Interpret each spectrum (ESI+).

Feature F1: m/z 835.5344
353.2482 49 C24H33O2+
407.2812 44 C24H39O5+
408.2809 39
429.2609 999
430.2646 294
431.2690 45
447.2711 57
629.3909 35
835.5308 150 precursor
Annotation?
The ion is C48H76NaO10+. Likely class: Steroids and steroid derivatives. Estimated probability 0.97. RT 270 s.

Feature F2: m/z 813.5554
231.1696 43
243.1370 110 C16H19O2+
245.1543 50 C16H21O2+
271.1673 57 C18H23O2+
307.2394 125 C23H31+
335.2385 110 C24H31O+
336.2391 69
353.2471 748 C24H33O2+
354.2475 147
355.2529 41
371.2582 222 C24H35O3+
372.2571 95
389.2666 496 C24H37O4+
390.2704 69
407.2797 999 C24H39O5+
408.2837 289
409.2878 63
813.5552 54 precursor
What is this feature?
The ion is C48H77O10+. Likely class: Steroids and steroid derivatives. Estimated probability 1.00. RT 271 s.

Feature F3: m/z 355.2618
91.0545 30 C7H7+
107.0850 50 C8H11+
109.0999 41 C8H13+
119.0877 38
131.0875 39
133.1013 58 C10H13+
145.1016 50 C11H13+
147.1161 154 C11H15+
159.1150 81
173.1330 39 C13H17+
183.1136 45
187.1481 42 C14H19+
213.1595 84
225.1600 34
227.1455 32
241.1963 36
245.1563 38
247.1664 38
255.2099 35 C19H27+
259.1679 68 C17H23O2+
261.1847 37 C17H25O2+
355.2615 999 precursor
Which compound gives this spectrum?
The ion is C24H35O2+. Estimated probability 0.94. RT 285 s.

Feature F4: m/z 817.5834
213.1651 37
245.1531 52 C16H21O2+
337.2522 61 C24H33O+
355.2626 999 C24H35O2+
356.2662 273
357.2709 41
373.2733 570 C24H37O3+
374.2781 146
391.2841 51 C24H39O4+
799.5713 52 C48H79O9+
817.5843 222 precursor
Identity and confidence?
The ion is C48H81O10+. Likely class: Steroids and steroid derivatives. Estimated probability 1.00. RT 286 s.

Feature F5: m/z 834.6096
247.1693 37
337.2542 35
355.2630 999 C24H35O2+
356.2662 232
357.2689 43
373.2728 577 C24H37O3+
374.2770 114
375.2776 31
391.2843 58 C24H39O4+
426.3202 431 C24H44NO5+
427.3227 107
431.2763 419 C26H39O5+
432.2766 56 C25H38NO5+
632.4158 31
817.5809 191 C48H81O10+
818.5872 133 C48H82O10+•
819.5853 41
Identity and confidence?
The ion is C48H84NO10+. Likely class: Steroids and steroid derivatives. Estimated probability 0.97. RT 286 s.

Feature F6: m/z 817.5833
245.1512 55
355.2629 999 C24H35O2+
356.2673 256
357.2689 36
373.2730 559 C24H37O3+
374.2776 158
375.2766 31
391.2842 38
799.5736 85 C48H79O9+
800.5797 34
817.5825 233 precursor
Best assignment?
The ion is C48H81O10+. Likely class: Steroids and steroid derivatives. Estimated probability 1.00. RT 287 s.

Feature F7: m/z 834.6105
337.2551 55
355.2628 999 C24H35O2+
356.2665 378
357.2722 34
373.2741 587 C24H37O3+
374.2776 221
391.2849 62 C24H39O4+
426.3199 435 C24H44NO5+
427.3254 131
431.2768 539 C26H39O5+
432.2794 53
449.2826 38
817.5811 215 C48H81O10+
818.5889 103 C48H82O10+•
What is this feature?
The ion is C48H84NO10+. Likely class: Steroids and steroid derivatives. Estimated probability 0.97. RT 287 s.

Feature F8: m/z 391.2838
105.0691 47 C8H9+
107.0868 51
131.0834 47
147.1146 58
161.1323 39
163.1479 40
169.0997 43 C13H13+
171.1166 34
173.1325 46 C13H17+
199.1484 35
209.1332 35
213.1647 173 C16H21+
215.1718 35
227.1490 41
233.1550 35
247.1689 54 C16H23O2+
313.2184 44
337.2562 87
355.2633 999 C24H35O2+
356.2681 215
373.2715 178 C24H37O3+
374.2766 41
Annotation?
The ion is C24H39O4+. Likely class: Steroids and steroid derivatives. Estimated probability 1.00. RT 287 s.

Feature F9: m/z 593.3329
120.0843 57
124.0744 70
164.0674 58
166.0803 74
180.1019 999 C10H14NO2+
181.1055 158
182.1006 57
189.9294 58
211.1263 62
217.9203 78
301.1538 201 C17H21N2O3+
303.1705 649 C17H23N2O3+
304.1738 144
343.1677 278 C24H23O2+
344.1730 124
372.8220 619
466.2388 63 C31H32NO3+
468.2495 239
470.2643 65 C26H36N3O5+
488.7205 67
591.3240 235
593.3316 179 precursor
Which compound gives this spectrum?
Likely formula C33H44N4O6 ([M+H]+, ion C33H45N4O6+). Likely class: Tetrapyrroles and derivatives. Estimated probability 0.93. RT 289 s.
Chance of each structure for C33H44N4O6 [M+H]+: 47% Urobilinogen, CCC1=C(C)C(Cc2[nH]c(Cc3[nH]c(CC4NC(=O)C(C)=C4CC)c(C)c3CCC(=O)O)c(CCC(=O)O)c2C)NC1=O | 14% CCC1=C(C)C(Cc2[nH]c(Cc3[nH]c(CC4NC(=O)C(CC)=C4C)c(C)c3CCC(=O)O)c(CCC(=O)O)c2C)NC1=O | 39% other

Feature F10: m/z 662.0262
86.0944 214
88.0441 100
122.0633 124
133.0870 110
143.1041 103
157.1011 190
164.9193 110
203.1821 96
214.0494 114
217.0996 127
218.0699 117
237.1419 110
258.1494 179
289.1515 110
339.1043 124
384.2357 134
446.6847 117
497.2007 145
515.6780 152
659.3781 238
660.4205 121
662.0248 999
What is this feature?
No annotation. RT 290 s.

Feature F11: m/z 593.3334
124.0768 40
164.0730 35
166.0902 31
180.1012 999 C10H14NO2+
181.1047 75
283.1503 40
301.1535 199 C17H21N2O3+
302.1575 105
303.1700 464 C17H23N2O3+
304.1699 111 C21H22NO+
305.1886 72 C22H25O+
343.1677 74 C24H23O2+
344.1726 80
345.1834 43 C24H25O2+
466.2371 85 C31H32NO3+
468.2475 108 C26H34N3O5+
470.2636 60 C26H36N3O5+
591.3043 43
593.3273 111 precursor
What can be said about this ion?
Likely formula C33H44N4O6 ([M+H]+, ion C33H45N4O6+). Likely class: Tetrapyrroles and derivatives. Estimated probability 0.95. RT 294 s.
Chance of each structure for C33H44N4O6 [M+H]+: 47% Urobilinogen, CCC1=C(C)C(Cc2[nH]c(Cc3[nH]c(CC4NC(=O)C(C)=C4CC)c(C)c3CCC(=O)O)c(CCC(=O)O)c2C)NC1=O | 14% CCC1=C(C)C(Cc2[nH]c(Cc3[nH]c(CC4NC(=O)C(CC)=C4C)c(C)c3CCC(=O)O)c(CCC(=O)O)c2C)NC1=O | 39% other

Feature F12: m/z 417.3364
107.0858 108 C8H11+
108.0859 68
127.1120 80 C8H15O+
145.0997 218
147.1157 85 C11H15+
149.1324 59 C11H17+
159.1148 95
199.1459 85
213.1697 60
239.1788 99
253.1954 112
255.2078 77
273.2184 75
281.1741 64
317.2505 59
363.2987 87
381.3128 999 C27H41O+
382.3147 166
383.3234 84
399.3274 530 C27H43O2+
400.3343 60
417.3357 437 precursor
Best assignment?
The ion is C27H45O3+. Likely class: Steroids and steroid derivatives. Estimated probability 1.00. RT 294 s.
Chance of each structure for C27H44O3 [M+H]+: 10% epoxy-7alpha-hydroxycholesterol, CC(CCC1OC1(C)C)C1CCC2C3C(O)C=C4CC(O)CCC4(C)C3CCC12C | 9% Calcitriol, C=C1C(=CC=C2CCCC3(C)C2CCC3C(C)CCCC(C)(C)O)CC(O)CC1O | 6% Secalciferol, C=C1CCC(O)CC1=CC=C1CCCC2(C)C1CCC2C(C)CCC(O)C(C)(C)O | 75% other

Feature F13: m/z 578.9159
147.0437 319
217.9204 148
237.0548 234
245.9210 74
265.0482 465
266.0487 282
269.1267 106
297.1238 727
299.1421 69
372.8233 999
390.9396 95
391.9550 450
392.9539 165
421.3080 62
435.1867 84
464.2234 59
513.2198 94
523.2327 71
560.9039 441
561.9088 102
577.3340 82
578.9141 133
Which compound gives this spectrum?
Unassigned. RT 294 s.

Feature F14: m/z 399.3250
109.0981 93
115.9554 108
118.0963 108
121.1004 140 C9H13+
133.0852 99
135.1153 181
147.1133 122
159.1152 151
161.1319 122 C12H17+
213.1705 93
253.1911 318
254.1996 172
255.2115 151 C19H27+
277.1732 99
300.2452 96
314.2138 99
357.0057 96
381.3134 999 C27H41O+
382.3249 335 C27H42O+•
391.9511 111
397.2164 236
399.3223 839 precursor
What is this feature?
The ion is C27H43O2+. Likely class: Steroids and steroid derivatives. Estimated probability 0.96. RT 295 s.
Chance of each structure for C27H44O3 [M+H-H2O]+: 18% epoxy-7alpha-hydroxycholesterol, CC(CCC1OC1(C)C)C1CCC2C3C(O)C=C4CC(O)CCC4(C)C3CCC12C | 14% Calcitriol, C=C1C(=CC=C2CCCC3(C)C2CCC3C(C)CCCC(C)(C)O)CC(O)CC1O | 10% Secalciferol, C=C1CCC(O)CC1=CC=C1CCCC2(C)C1CCC2C(C)CCC(O)C(C)(C)O | 4% Tacalcitol, C=C1C(=CC=C2CCCC3(C)C2CCC3C(C)CCC(O)C(C)C)CC(O)CC1O | 54% other

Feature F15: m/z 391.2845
93.0682 38
133.1012 67 C10H13+
135.1157 42 C10H15+
159.1144 49
171.1190 55
173.1302 70
185.1328 35
199.1472 42 C15H19+
245.1878 45 C17H25O+
247.1732 36
254.2077 40
255.2140 78
259.1725 36
309.2590 38
319.2420 42 C24H31+
337.2538 310 C24H33O+
338.2533 64
355.2621 999 C24H35O2+
356.2661 139
373.2725 590 C24H37O3+
374.2815 64
375.2806 36
Annotation?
The ion is C24H39O4+. Likely class: Steroids and steroid derivatives. Possibly formed in the source. Estimated probability 1.00. RT 306 s.

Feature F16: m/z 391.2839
121.1003 32
135.1152 44
147.1164 43 C11H15+
159.1162 47 C12H15+
161.1324 39
165.1268 33
199.1471 31
213.1640 38
227.1408 33
227.1777 33
319.2398 42 C24H31+
337.2514 348 C24H33O+
338.2543 84
355.2627 999 C24H35O2+
356.2670 236
373.2747 663 C24H37O3+
374.2759 117
391.2817 81 precursor
Which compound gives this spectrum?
The ion is C24H39O4+. Likely class: Steroids and steroid derivatives. Possibly formed in the source. Estimated probability 1.00. RT 307 s.

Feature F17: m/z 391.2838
119.0855 33
123.0794 31
147.1157 78 C11H15+
159.1156 62 C12H15+
173.1288 34
199.1465 56 C15H19+
213.1622 34
227.1782 32
259.1706 33
319.2411 61 C24H31+
337.2516 333 C24H33O+
338.2572 78
355.2625 999 C24H35O2+
356.2636 242
373.2733 720 C24H37O3+
374.2782 149
391.2865 66 precursor
Best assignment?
The ion is C24H39O4+. Likely class: Steroids and steroid derivatives. Possibly formed in the source. Estimated probability 1.00. RT 307 s.

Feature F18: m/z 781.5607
133.1021 124
149.9511 98
159.1156 101 C12H15+
165.1227 90
167.1037 106
187.1198 98
217.1227 80 C14H17O2+
217.1545 116
337.2497 281 C24H33O+
338.2581 121 C24H34O+•
355.2646 999 C24H35O2+
356.2642 284
373.2715 989 C24H37O3+
374.2751 287
391.2393 111 C30H31+
391.2862 733
392.2885 400 C24H40O4+•
393.2952 160
403.1830 83
443.1981 85
463.2092 103
743.3817 85
Best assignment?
The ion is C48H77O8+. Likely class: Steroids and steroid derivatives. Estimated probability 1.00. RT 308 s.

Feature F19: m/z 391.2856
109.1001 51
119.0861 62
121.0998 68
135.1177 41
145.0995 70
150.1366 48
161.1295 57
165.1259 44
173.1303 62
197.1311 46
199.1481 112 C15H19+
201.1646 42
213.1626 104 C16H21+
241.1583 70
241.1962 70 C18H25+
337.2497 273 C24H33O+
338.2588 102 C24H34O+•
355.2608 999 C24H35O2+
356.2664 195
357.2772 42
373.2733 447 C24H37O3+
374.2763 135
Best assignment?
[M+H]+ of C24H38O4. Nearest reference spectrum 3a,7k-chenodeoxy-cholic-acid, CC(CCC(=O)O)C1CCC2C3C(=O)CC4CC(O)CCC4(C)C3CCC12C; the fit is partial, so an isomer is as likely. Class: Lipids and lipid-like molecules / Steroids and steroid derivatives. RT 308 s.

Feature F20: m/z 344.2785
77.0086 84
85.0002 70
85.0272 870 C4H5O2+
85.0681 66
85.1029 66
86.0273 78
89.0580 60
95.0831 55
124.0764 59 C7H10NO+
162.1071 127
171.0325 64
181.1574 94 C12H21O+
234.1921 60
252.0777 62
278.0905 74
284.2351 62
285.2029 105
287.1914 72
301.1841 59
325.2561 150
342.2636 412
344.2815 999 precursor
What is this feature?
The ion is C19H38NO4+. Likely class: Fatty Acyls. Estimated probability 0.93. RT 310 s.

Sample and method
Source: Homo sapiens
Mass spectrometer: maXis
Study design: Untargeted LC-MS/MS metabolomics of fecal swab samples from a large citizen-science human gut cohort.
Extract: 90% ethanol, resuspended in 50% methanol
Clinical group: unhealthy (not otherwise specified)
Material: feces
Dataset: AmericanGut3K dataset
Tags: Fecal
Accession: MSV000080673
